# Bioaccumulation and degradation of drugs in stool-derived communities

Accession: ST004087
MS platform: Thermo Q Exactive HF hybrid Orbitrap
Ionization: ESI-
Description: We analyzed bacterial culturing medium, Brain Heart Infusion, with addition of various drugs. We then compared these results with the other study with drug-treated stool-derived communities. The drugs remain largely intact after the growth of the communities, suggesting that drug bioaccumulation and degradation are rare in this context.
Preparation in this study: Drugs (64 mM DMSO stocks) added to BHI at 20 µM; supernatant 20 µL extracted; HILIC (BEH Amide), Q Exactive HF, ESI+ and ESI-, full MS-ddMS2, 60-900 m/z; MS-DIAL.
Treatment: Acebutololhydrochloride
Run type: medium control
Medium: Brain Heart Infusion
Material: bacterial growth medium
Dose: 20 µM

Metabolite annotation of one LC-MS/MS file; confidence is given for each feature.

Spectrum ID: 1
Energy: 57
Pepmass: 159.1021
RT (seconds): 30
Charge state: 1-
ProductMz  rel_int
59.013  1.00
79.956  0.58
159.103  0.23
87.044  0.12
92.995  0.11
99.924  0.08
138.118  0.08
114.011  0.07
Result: Ion formula C8H15O3-; adduct and structure open.
Structure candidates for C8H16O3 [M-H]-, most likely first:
  0.35 3-Hydroxyoctanoic acid, CCCCCC(O)CC(=O)O
  0.65 none of these
Assigned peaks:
  59.013 C2H3O2-
  87.044 C4H7O2- (C4H8O lost)
  159.103 C8H15O3- precursor

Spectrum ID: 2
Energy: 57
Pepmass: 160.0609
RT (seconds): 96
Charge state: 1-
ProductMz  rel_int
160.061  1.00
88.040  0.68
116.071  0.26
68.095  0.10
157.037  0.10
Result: Ion formula C6H10NO4-; adduct and structure open. Likely class: Carboxylic acids and derivatives.
Assigned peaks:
  88.040 C3H6NO2- (C3H4O2 lost)
  116.071 C5H10NO2- (CO2 lost)
  160.061 C6H10NO4- precursor

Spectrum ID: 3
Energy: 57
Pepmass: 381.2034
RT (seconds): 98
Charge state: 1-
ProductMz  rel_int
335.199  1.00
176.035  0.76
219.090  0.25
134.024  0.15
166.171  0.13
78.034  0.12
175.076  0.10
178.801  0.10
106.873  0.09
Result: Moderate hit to Acebutolol, CCCC(=O)Nc1ccc(OCC(O)CNC(C)C)c(C(C)=O)c1; C18H28N2O4 as [M+HCOO]-. The formula is firmer than the structure. Belongs to Organic oxygen compounds > Organooxygen compounds.
Assigned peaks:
  134.024 C7H4NO2-
  175.076 C11H11O2-
  176.035 C9H6NO3-
  335.199 C18H27N2O4- (CH2O2 lost)

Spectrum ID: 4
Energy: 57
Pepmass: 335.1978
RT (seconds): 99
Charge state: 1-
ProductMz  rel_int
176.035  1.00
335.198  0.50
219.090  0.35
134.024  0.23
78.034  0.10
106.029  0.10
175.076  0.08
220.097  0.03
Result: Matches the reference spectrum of Acebutolol. Formula C18H28N2O4, ion [M-H]-, structure CCCC(=O)Nc1ccc(OCC(O)CNC(C)C)c(C(C)=O)c1. (Organic oxygen compounds > Organooxygen compounds) May be an in-source fragment of 3.
Assigned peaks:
  78.034 C5H4N-
  106.029 C6H4NO-
  134.024 C7H4NO2-
  175.076 C11H11O2-
  176.035 C9H6NO3-
  219.090 C15H11N2-
  220.097 C12H14NO3-
  335.198 C18H27N2O4- precursor

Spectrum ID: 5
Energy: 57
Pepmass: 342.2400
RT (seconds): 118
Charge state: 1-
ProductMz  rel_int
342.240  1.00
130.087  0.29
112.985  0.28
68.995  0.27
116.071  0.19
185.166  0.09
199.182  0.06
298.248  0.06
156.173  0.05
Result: Ion C17H32N3O4-, likely [M-H]- of C17H33N3O4; structure open.
Assigned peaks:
  116.071 C5H10NO2-
  130.087 C6H12NO2-
  156.173 C10H22N-
  185.166 C10H21N2O-
  298.248 C16H32N3O2- (CO2 lost)
  342.240 C17H32N3O4- precursor

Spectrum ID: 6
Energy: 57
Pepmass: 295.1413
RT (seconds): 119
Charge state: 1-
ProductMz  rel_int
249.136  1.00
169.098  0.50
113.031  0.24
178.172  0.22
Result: Ion formula C13H19N4O4-; adduct and structure open. Likely class: Carboxylic acids and derivatives. Another ion of the same compound would help confirm this.
Assigned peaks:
  169.098 C8H13N2O2-
  249.136 C12H17N4O2- (CH2O2 lost)

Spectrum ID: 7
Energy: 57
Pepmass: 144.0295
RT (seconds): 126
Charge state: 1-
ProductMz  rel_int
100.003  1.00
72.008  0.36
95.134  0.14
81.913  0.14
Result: Ion C5H6NO4-, likely [M-H]- of C5H7NO4; structure open.
Assigned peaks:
  72.008 C2H2NO2- (C3H4O2 lost)
  100.003 C3H2NO3- (C2H4O lost)

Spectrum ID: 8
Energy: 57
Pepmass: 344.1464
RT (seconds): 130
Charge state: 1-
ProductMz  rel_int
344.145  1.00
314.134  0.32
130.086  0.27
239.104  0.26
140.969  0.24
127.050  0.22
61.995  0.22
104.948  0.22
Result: Ion formula C14H22N3O7-; adduct and structure open. Another ion of the same compound would help confirm this.
Assigned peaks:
  127.050 C5H7N2O2-
  130.086 C6H12NO2-
  239.104 C11H15N2O4-
  314.134 C13H20N3O6- (CH2O lost)
  344.145 C14H22N3O7- precursor

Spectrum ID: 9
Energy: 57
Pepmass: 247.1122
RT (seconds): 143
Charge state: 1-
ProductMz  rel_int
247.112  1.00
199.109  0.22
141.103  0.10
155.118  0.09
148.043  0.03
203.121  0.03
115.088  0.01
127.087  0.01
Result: Ion formula C10H19N2O3S-; adduct and structure open. Likely class: Carboxylic acids and derivatives.
Assigned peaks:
  115.088 C5H11N2O-
  127.087 C6H11N2O-
  141.103 C7H13N2O-
  148.043 C5H10NO2S- (C5H9NO lost)
  155.118 C8H15N2O- (C2H4O2S lost)
  199.109 C9H15N2O3- (CH4S lost)
  203.121 C9H19N2OS- (CO2 lost)
  247.112 C10H19N2O3S- precursor

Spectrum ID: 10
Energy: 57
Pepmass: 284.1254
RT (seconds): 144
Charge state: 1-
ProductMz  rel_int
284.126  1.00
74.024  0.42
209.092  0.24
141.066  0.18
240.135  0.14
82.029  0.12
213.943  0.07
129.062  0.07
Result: Ion C12H18N3O5-, likely [M-H]- of C12H19N3O5; structure open.
Structure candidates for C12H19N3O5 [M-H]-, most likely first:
  0.20 CC(C)C(NC(=O)C1CCC(=O)N1)C(=O)NCC(=O)O (in silico)
  0.80 none of these
Assigned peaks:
  74.024 C2H4NO2-
  82.029 C4H4NO-
  141.066 C6H9N2O2-
  209.092 C10H13N2O3- (C2H5NO2 lost)
  240.135 C11H18N3O3- (CO2 lost)
  284.126 C12H18N3O5- precursor

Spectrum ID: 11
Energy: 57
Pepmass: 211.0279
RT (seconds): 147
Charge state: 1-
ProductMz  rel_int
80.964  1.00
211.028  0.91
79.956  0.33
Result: Ion C6H11O6S-, likely [M-H]- of C6H12O6S; structure open.
Structure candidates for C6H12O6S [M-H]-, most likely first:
  0.08 CC1OC(CS(=O)(=O)O)C(O)C1O (in silico)
  0.04 CC1(C)OCC(C(O)S(=O)(=O)O)O1
  0.88 none of these
Assigned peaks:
  80.964 HO3S-
  211.028 C6H11O6S- precursor

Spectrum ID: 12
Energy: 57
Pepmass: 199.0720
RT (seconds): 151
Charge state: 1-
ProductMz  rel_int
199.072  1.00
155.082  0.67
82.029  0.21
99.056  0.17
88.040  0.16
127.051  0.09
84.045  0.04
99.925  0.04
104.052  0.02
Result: Ion formula C8H11N2O4-; adduct and structure open. Likely class: Carboxylic acids and derivatives.
Assigned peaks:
  82.029 C4H4NO-
  84.045 C4H6NO-
  88.040 C3H6NO2-
  99.056 C4H7N2O-
  127.051 C5H7N2O2- (C3H4O2 lost)
  155.082 C7H11N2O2- (CO2 lost)
  199.072 C8H11N2O4- precursor

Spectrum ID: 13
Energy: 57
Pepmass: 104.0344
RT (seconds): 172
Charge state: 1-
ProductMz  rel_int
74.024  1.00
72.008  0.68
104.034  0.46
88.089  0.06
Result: Ion formula C3H6NO3-; adduct and structure open. Possibly formed in the source.
Assigned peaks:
  72.008 C2H2NO2- (CH4O lost)
  74.024 C2H4NO2- (CH2O lost)
  104.034 C3H6NO3- precursor

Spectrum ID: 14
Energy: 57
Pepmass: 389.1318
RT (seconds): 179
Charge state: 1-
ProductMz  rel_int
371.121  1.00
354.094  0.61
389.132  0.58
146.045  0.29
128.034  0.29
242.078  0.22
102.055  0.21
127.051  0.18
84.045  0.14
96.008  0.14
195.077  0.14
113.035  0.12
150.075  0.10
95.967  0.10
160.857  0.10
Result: Ion formula C14H21N4O9-; adduct and structure open. Likely class: Polypeptides.
Assigned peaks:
  84.045 C4H6NO-
  96.008 C4H2NO2-
  102.055 C4H8NO2-
  113.035 C4H5N2O2-
  127.051 C5H7N2O2-
  128.034 C5H6NO3-
  146.045 C5H8NO4-
  150.075 C5H12NO4-
  195.077 C9H11N2O3-
  354.094 C14H16N3O8- (H2O + NH3 lost)
  371.121 C14H19N4O8- (H2O lost)
  389.132 C14H21N4O9- precursor

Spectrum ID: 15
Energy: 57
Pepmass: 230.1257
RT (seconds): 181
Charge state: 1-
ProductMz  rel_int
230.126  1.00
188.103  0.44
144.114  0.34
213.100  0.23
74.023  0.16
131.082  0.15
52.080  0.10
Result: Ion formula C8H16N5O3-; adduct and structure open. Likely class: Carboxylic acids and derivatives.
Assigned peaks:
  74.023 C2H4NO2-
  131.082 C5H11N2O2- (C3H5N3O lost)
  144.114 C6H14N3O- (C2H2N2O2 lost)
  188.103 C7H14N3O3- (CH2N2 lost)
  213.100 C8H13N4O3- (NH3 lost)
  230.126 C8H16N5O3- precursor

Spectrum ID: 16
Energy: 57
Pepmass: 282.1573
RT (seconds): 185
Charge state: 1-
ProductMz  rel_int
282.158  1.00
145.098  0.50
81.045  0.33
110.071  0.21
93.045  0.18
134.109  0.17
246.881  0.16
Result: Ion C12H20N5O3-, likely [M-H]- of C12H21N5O3; structure open. Likely class: Carboxylic acids and derivatives.
Structure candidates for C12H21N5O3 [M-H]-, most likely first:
  0.21 Histidinyl-Lysine, NCCCCC(NC(=O)C(N)Cc1c[nH]cn1)C(=O)O
  0.13 lysylhistidine, NCCCCC(N)C(=O)NC(Cc1cnc[nH]1)C(=O)O
  0.07 NC(CCCCNC(=O)C(N)Cc1cnc[nH]1)C(=O)O (in silico)
  0.59 none of these
Assigned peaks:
  81.045 C4H5N2-
  93.045 C5H5N2-
  110.071 C5H8N3-
  145.098 C6H13N2O2-
  282.158 C12H20N5O3- precursor
